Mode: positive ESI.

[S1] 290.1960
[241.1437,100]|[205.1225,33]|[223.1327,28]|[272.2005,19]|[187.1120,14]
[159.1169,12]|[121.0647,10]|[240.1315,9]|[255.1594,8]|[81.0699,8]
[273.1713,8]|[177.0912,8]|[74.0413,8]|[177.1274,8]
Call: Ion formula C14H28NO5+; adduct and structure open. Confidence 0.99. tR 15.9 min.
Annotated peaks: 81.0699 C6H9+ | 121.0647 C8H9O+ loss of C6H19NO4 | 159.1169 C12H15+ loss of C2H13NO5 | 177.0912 C11H13O2+ loss of C3H15NO3 | 177.1274 C12H17O+ loss of C2H11NO4 | 187.1120 C13H15O+ loss of CH13NO4 | 205.1225 C13H17O2+ loss of CH11NO3 | 223.1327 C13H19O3+ loss of CH9NO2 | 241.1437 C13H21O4+ loss of CH7NO | 255.1594 C14H23O4+ loss of H2O + NH3

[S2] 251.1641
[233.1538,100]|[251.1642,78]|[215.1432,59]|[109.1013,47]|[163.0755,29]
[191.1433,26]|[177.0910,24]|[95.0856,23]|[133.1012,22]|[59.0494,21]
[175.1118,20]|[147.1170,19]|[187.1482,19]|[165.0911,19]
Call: Ion formula C15H23O3+; adduct and structure open. Confidence 1.00. tR 15.9 min.
Annotated peaks: 59.0494 C3H7O+ loss of C12H16O2 | 95.0856 C7H11+ loss of C8H12O3 | 109.1013 C8H13+ loss of C7H10O3 | 133.1012 C10H13+ loss of C5H10O3 | 147.1170 C11H15+ loss of C4H8O3 | 163.0755 C10H11O2+ loss of C5H12O | 165.0911 C10H13O2+ loss of C5H10O | 175.1118 C12H15O+ loss of C3H8O2 | 177.0910 C11H13O2+ loss of C4H10O | 187.1482 C14H19+ loss of CH2O2 + H2O | 191.1433 C13H19O+ loss of C2H4O2 | 215.1432 C15H19O+ loss of 2 H2O | 233.1538 C15H21O2+ loss of H2O | 251.1642 C15H23O3+ (precursor)

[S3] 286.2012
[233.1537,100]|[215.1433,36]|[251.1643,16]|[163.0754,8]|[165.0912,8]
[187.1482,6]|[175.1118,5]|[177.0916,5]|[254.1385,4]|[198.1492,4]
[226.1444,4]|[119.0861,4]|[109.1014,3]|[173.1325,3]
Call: Ion C15H28NO4+, likely [M+NH4]+ of C15H24O4; structure open. Likely class: Prenol lipids. Confidence 0.98. tR 15.9 min.
Annotated peaks: 175.1118 C12H15O+ loss of C3H13NO3 | 187.1482 C14H19+ loss of CH9NO4 | 215.1433 C15H19O+ loss of H9NO3 | 233.1537 C15H21O2+ loss of 2 H2O + NH3 | 251.1643 C15H23O3+ loss of H2O + NH3

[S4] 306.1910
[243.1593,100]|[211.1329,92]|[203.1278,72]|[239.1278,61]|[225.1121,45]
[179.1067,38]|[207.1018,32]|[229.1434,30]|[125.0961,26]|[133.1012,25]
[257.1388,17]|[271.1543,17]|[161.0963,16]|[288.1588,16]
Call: Ion C14H28NO6+, likely [M+NH4]+ of C14H24O6; structure open. Confidence 0.98. tR 15.9 min.
Annotated peaks: 125.0961 C8H13O+ loss of C6H15NO5 | 133.1012 C10H13+ loss of C4H15NO6 | 161.0963 C11H13O+ loss of C3H15NO5 | 179.1067 C11H15O2+ loss of C3H13NO4 | 203.1278 C10H19O4+ loss of C4H9NO2 | 207.1018 C12H15O3+ loss of C2H13NO3 | 211.1329 C12H19O3+ loss of C2H9NO3 | 225.1121 C12H17O4+ loss of C2H11NO2 | 229.1434 C12H21O4+ loss of C2H7NO2 | 239.1278 C13H19O4+ loss of CH9NO2 | 243.1593 C13H23O4+ loss of CH5NO2 | 257.1388 C13H21O5+ loss of CH7NO | 271.1543 C14H23O5+ loss of H2O + NH3

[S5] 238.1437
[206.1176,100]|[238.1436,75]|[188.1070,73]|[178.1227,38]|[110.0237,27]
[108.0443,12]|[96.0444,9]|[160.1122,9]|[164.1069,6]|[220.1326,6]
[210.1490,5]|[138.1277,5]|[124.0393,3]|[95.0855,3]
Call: Ion formula C13H20NO3+; adduct and structure open. Confidence 0.99. tR 15.9 min.
Annotated peaks: 96.0444 C5H6NO+ loss of C8H14O2 | 108.0443 C6H6NO+ loss of C7H14O2 | 110.0237 C5H4NO2+ loss of C8H16O | 138.1277 C9H16N+ loss of C4H4O3 | 160.1122 C11H14N+ loss of C2H6O3 | 164.1069 C10H14NO+ loss of C3H6O2 | 178.1227 C11H16NO+ loss of C2H4O2 | 188.1070 C12H14NO+ loss of CH6O2 | 206.1176 C12H16NO2+ loss of CH4O | 210.1490 C12H20NO2+ loss of CO | 220.1326 C13H18NO2+ loss of H2O | 238.1436 C13H20NO3+ (precursor)

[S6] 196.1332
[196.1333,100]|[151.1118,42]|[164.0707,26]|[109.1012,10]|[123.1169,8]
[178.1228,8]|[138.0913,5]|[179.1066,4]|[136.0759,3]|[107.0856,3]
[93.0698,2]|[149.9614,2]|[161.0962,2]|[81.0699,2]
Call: Ion formula C11H18NO2+; adduct and structure open. Confidence 0.99. tR 16.0 min.
Annotated peaks: 81.0699 C6H9+ loss of C5H9NO2 | 93.0698 C7H9+ loss of C4H9NO2 | 107.0856 C8H11+ loss of C3H7NO2 | 109.1012 C8H13+ loss of C3H5NO2 | 123.1169 C9H15+ loss of C2H3NO2 | 136.0759 C8H10NO+ loss of C3H8O | 138.0913 C8H12NO+ loss of C3H6O | 151.1118 C10H15O+ loss of CH3NO | 161.0962 C11H13O+ loss of H2O + NH3 | 178.1228 C11H16NO+ loss of H2O | 179.1066 C11H15O2+ loss of NH3 | 196.1333 C11H18NO2+ (precursor)

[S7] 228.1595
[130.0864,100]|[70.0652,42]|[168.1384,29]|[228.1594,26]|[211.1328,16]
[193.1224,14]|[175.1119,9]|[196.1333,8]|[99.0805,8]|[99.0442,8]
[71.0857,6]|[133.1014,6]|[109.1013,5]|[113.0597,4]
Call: Ion formula C12H22NO3+; adduct and structure open. Confidence 1.00. tR 16.0 min.
Annotated peaks: 70.0652 C4H8N+ loss of C8H14O3 | 71.0857 C5H11+ loss of C7H11NO3 | 99.0442 C5H7O2+ loss of C7H15NO | 99.0805 C6H11O+ loss of C6H11NO2 | 109.1013 C8H13+ loss of C4H9NO3 | 113.0597 C6H9O2+ loss of C6H13NO | 130.0864 C6H12NO2+ loss of C6H10O | 133.1014 C10H13+ loss of C2H9NO3 | 168.1384 C10H18NO+ loss of C2H4O2 | 175.1119 C12H15O+ loss of 2 H2O + NH3 | 193.1224 C12H17O2+ loss of H2O + NH3 | 196.1333 C11H18NO2+ loss of CH4O | 211.1328 C12H19O3+ loss of NH3 | 228.1594 C12H22NO3+ (precursor)

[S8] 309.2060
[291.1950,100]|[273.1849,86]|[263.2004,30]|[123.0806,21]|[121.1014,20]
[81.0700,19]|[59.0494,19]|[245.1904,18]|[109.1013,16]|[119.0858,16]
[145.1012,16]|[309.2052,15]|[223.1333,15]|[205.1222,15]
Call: Ion formula C18H29O4+; adduct and structure open. Confidence 1.00. tR 16.0 min.
Annotated peaks: 59.0494 C3H7O+ | 81.0700 C6H9+ | 109.1013 C8H13+ | 119.0858 C9H11+ loss of C9H18O4 | 123.0806 C8H11O+ loss of C10H18O3 | 145.1012 C11H13+ loss of C7H16O4 | 205.1222 C13H17O2+ loss of C5H12O2 | 223.1333 C13H19O3+ loss of C5H10O | 245.1904 C17H25O+ loss of CH2O2 + H2O | 263.2004 C17H27O2+ loss of CH2O2 | 273.1849 C18H25O2+ loss of 2 H2O | 291.1950 C18H27O3+ loss of H2O | 309.2052 C18H29O4+ (precursor)

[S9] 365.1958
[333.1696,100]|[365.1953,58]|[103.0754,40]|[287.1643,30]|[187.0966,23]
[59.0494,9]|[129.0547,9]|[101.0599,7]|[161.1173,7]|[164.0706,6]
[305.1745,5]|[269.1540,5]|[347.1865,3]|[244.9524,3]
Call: Ion C20H29O6+, likely [M+H]+ of C20H28O6; structure open. Confidence 0.84. tR 16.1 min.
Annotated peaks: 59.0494 C3H7O+ | 101.0599 C5H9O2+ | 103.0754 C5H11O2+ | 129.0547 C6H9O3+ | 161.1173 C8H17O3+ | 187.0966 C9H15O4+ loss of C11H14O2 | 269.1540 C18H21O2+ loss of C2H8O4 | 287.1643 C18H23O3+ loss of C2H6O3 | 305.1745 C18H25O4+ loss of C2H4O2 | 333.1696 C19H25O5+ loss of CH4O | 365.1953 C20H29O6+ (precursor)
Possible structures for C20H28O6 [M+H]+ (probability): 0.06 COC(=O)C1(C)CCCC2(C)C(CCC3=CC(=O)OC3)OC(=O)CCC12 | 0.06 COC1CC2(CCC3(CCC4OC(=O)C5(C)CCCC3(C)C45)O2)C(=O)O1 | 0.88 something else

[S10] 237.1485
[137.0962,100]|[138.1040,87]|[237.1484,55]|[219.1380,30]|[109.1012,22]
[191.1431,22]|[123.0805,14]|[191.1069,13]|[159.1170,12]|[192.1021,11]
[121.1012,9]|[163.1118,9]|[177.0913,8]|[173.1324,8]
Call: Ion formula C14H21O3+; adduct and structure open. Confidence 1.00. tR 16.1 min.
Annotated peaks: 109.1012 C8H13+ loss of C6H8O3 | 123.0805 C8H11O+ loss of C6H10O2 | 137.0962 C9H13O+ loss of C5H8O2 | 159.1170 C12H15+ loss of C2H6O3 | 163.1118 C11H15O+ loss of C3H6O2 | 173.1324 C13H17+ loss of CH2O2 + H2O | 177.0913 C11H13O2+ loss of C3H8O | 191.1069 C12H15O2+ loss of C2H6O | 191.1431 C13H19O+ loss of CH2O2 | 219.1380 C14H19O2+ loss of H2O | 237.1484 C14H21O3+ (precursor)

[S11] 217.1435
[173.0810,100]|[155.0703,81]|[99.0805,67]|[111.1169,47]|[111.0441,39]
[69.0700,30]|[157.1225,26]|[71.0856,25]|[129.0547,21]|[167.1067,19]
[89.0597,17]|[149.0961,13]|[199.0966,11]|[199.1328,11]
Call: Ion C11H21O4+, likely [M+H]+ of C11H20O4; structure open. Confidence 0.91. tR 16.2 min.
Annotated peaks: 69.0700 C5H9+ loss of C6H12O4 | 71.0856 C5H11+ loss of C6H10O4 | 89.0597 C4H9O2+ loss of C7H12O2 | 99.0805 C6H11O+ loss of C5H10O3 | 111.0441 C6H7O2+ loss of C5H14O2 | 111.1169 C8H15+ loss of C3H6O4 | 129.0547 C6H9O3+ loss of C5H12O | 149.0961 C10H13O+ loss of CH8O3 | 155.0703 C8H11O3+ loss of C3H10O | 157.1225 C9H17O2+ loss of C2H4O2 | 167.1067 C10H15O2+ loss of CH6O2 | 173.0810 C8H13O4+ loss of C3H8 | 199.1328 C11H19O3+ loss of H2O

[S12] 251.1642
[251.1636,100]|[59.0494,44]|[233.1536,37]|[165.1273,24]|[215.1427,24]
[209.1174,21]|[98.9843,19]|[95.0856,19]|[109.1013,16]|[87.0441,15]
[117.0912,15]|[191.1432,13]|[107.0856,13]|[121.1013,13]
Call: Ion formula C15H23O3+; adduct and structure open. Confidence 1.00. tR 16.3 min.
Annotated peaks: 59.0494 C3H7O+ loss of C12H16O2 | 87.0441 C4H7O2+ loss of C11H16O | 95.0856 C7H11+ loss of C8H12O3 | 107.0856 C8H11+ loss of C7H12O3 | 109.1013 C8H13+ loss of C7H10O3 | 117.0912 C6H13O2+ loss of C9H10O | 165.1273 C11H17O+ loss of C4H6O2 | 191.1432 C13H19O+ loss of C2H4O2 | 209.1174 C12H17O3+ loss of C3H6 | 215.1427 C15H19O+ loss of 2 H2O | 233.1536 C15H21O2+ loss of H2O | 251.1636 C15H23O3+ (precursor)

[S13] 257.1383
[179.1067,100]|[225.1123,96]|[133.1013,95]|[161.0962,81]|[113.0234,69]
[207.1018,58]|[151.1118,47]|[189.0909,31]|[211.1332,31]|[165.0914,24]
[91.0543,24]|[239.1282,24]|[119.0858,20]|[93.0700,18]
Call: Ion C13H21O5+, likely [M+H]+ of C13H20O5; structure open. Confidence 0.96. tR 16.3 min.
Annotated peaks: 91.0543 C7H7+ loss of C6H14O5 | 93.0700 C7H9+ loss of C6H12O5 | 113.0234 C5H5O3+ loss of C8H16O2 | 119.0858 C9H11+ loss of C4H10O5 | 133.1013 C10H13+ loss of C3H8O5 | 151.1118 C10H15O+ loss of C3H6O4 | 161.0962 C11H13O+ loss of C2H8O4 | 165.0914 C10H13O2+ loss of C3H8O3 | 179.1067 C11H15O2+ loss of C2H6O3 | 189.0909 C12H13O2+ loss of CH8O3 | 207.1018 C12H15O3+ loss of CH6O2 | 211.1332 C12H19O3+ loss of CH2O2 | 225.1123 C12H17O4+ loss of CH4O | 239.1282 C13H19O4+ loss of H2O

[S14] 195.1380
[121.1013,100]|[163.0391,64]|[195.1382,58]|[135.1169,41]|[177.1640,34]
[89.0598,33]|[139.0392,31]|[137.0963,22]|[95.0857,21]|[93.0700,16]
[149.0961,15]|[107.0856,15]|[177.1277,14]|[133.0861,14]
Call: Ion formula C12H19O2+; adduct and structure open. Confidence 1.00. tR 16.3 min.
Annotated peaks: 93.0700 C7H9+ loss of C5H10O2 | 95.0857 C7H11+ loss of C5H8O2 | 107.0856 C8H11+ loss of C4H8O2 | 135.1169 C10H15+ loss of C2H4O2 | 137.0963 C9H13O+ loss of C3H6O | 149.0961 C10H13O+ loss of C2H6O | 177.1277 C12H17O+ loss of H2O | 195.1382 C12H19O2+ (precursor)

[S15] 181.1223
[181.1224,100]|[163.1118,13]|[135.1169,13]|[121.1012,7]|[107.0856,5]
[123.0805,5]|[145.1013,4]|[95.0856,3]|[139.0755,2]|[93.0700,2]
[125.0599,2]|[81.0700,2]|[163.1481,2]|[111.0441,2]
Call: [M+H]+ of Dihydroactinidiolide (C11H16O2); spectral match. C1CCC2(C)OC(=O)C=C2C1(C)C. tR 16.4 min.
Annotated peaks: 81.0700 C6H9+ loss of C5H8O2 | 93.0700 C7H9+ loss of C4H8O2 | 95.0856 C7H11+ loss of C4H6O2 | 107.0856 C8H11+ loss of C3H6O2 | 111.0441 C6H7O2+ loss of C5H10 | 123.0805 C8H11O+ loss of C3H6O | 125.0599 C7H9O2+ loss of C4H8 | 135.1169 C10H15+ loss of CH2O2 | 139.0755 C8H11O2+ loss of C3H6 | 145.1013 C11H13+ loss of 2 H2O | 163.1118 C11H15O+ loss of H2O | 181.1224 C11H17O2+ (precursor)

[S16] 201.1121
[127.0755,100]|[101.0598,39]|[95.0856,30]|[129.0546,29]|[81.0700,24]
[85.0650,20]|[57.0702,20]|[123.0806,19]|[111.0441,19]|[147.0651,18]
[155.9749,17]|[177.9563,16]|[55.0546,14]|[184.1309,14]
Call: Unknown. tR 16.4 min.

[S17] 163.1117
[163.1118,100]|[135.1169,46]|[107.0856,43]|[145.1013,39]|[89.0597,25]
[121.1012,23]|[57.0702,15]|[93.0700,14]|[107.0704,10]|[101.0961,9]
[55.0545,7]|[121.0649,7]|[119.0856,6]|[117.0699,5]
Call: Ion formula C11H15O+; adduct and structure open. Confidence 1.00. tR 16.4 min.
Annotated peaks: 55.0545 C4H7+ loss of C7H8O | 57.0702 C4H9+ loss of C7H6O | 93.0700 C7H9+ loss of C4H6O | 107.0856 C8H11+ loss of C3H4O | 117.0699 C9H9+ loss of C2H6O | 119.0856 C9H11+ loss of C2H4O | 121.0649 C8H9O+ loss of C3H6 | 135.1169 C10H15+ loss of CO | 145.1013 C11H13+ loss of H2O | 163.1118 C11H15O+ (precursor)

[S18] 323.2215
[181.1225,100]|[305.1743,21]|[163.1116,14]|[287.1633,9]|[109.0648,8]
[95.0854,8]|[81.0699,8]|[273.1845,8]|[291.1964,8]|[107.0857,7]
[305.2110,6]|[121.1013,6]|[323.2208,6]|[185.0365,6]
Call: Ion formula C19H31O4+; adduct and structure open. Confidence 0.99. tR 16.5 min.
Annotated peaks: 81.0699 C6H9+ | 95.0854 C7H11+ | 107.0857 C8H11+ | 109.0648 C7H9O+ | 163.1116 C11H15O+ loss of C8H16O3 | 181.1225 C11H17O2+ loss of C8H14O2 | 273.1845 C18H25O2+ loss of CH6O2 | 291.1964 C18H27O3+ loss of CH4O | 305.2110 C19H29O3+ loss of H2O | 323.2208 C19H31O4+ (precursor)

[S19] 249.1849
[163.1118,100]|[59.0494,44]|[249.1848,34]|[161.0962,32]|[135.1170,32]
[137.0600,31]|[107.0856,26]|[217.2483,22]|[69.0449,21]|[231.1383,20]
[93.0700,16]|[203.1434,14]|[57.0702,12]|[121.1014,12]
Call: Ion formula C16H25O2+; adduct and structure open. Confidence 0.96. tR 16.5 min.
Annotated peaks: 57.0702 C4H9+ loss of C12H16O2 | 59.0494 C3H7O+ loss of C13H18O | 93.0700 C7H9+ loss of C9H16O2 | 107.0856 C8H11+ loss of C8H14O2 | 135.1170 C10H15+ loss of C6H10O2 | 137.0600 C8H9O2+ loss of C8H16 | 161.0962 C11H13O+ loss of C5H12O | 163.1118 C11H15O+ loss of C5H10O | 203.1434 C14H19O+ loss of C2H6O | 249.1848 C16H25O2+ (precursor)

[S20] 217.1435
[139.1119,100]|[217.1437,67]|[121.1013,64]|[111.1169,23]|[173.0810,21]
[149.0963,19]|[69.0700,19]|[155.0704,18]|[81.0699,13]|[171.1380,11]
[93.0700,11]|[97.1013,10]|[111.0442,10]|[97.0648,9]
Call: [M+H]+, C11H20O4, O=C(CCCCCCCCC(=O)O)OC, 10-Methoxy-10-oxodecanoic acid [level 2] Shorthand FA 10:1;O2 methyl ester. tR 16.6 min.
Annotated peaks: 69.0700 C5H9+ loss of C6H12O4 | 81.0699 C6H9+ loss of C5H12O4 | 93.0700 C7H9+ loss of C4H12O4 | 97.0648 C6H9O+ loss of C5H12O3 | 97.1013 C7H13+ loss of C4H8O4 | 111.1169 C8H15+ loss of C3H6O4 | 139.1119 C9H15O+ loss of C2H6O3 | 149.0963 C10H13O+ loss of CH8O3 | 171.1380 C10H19O2+ loss of CH2O2 | 217.1437 C11H21O4+ (precursor)

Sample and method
Source given for the study: environmental samples
This injection: material: algae extract; method: laboratory 24; extract: PPL solid-phase extraction
Project: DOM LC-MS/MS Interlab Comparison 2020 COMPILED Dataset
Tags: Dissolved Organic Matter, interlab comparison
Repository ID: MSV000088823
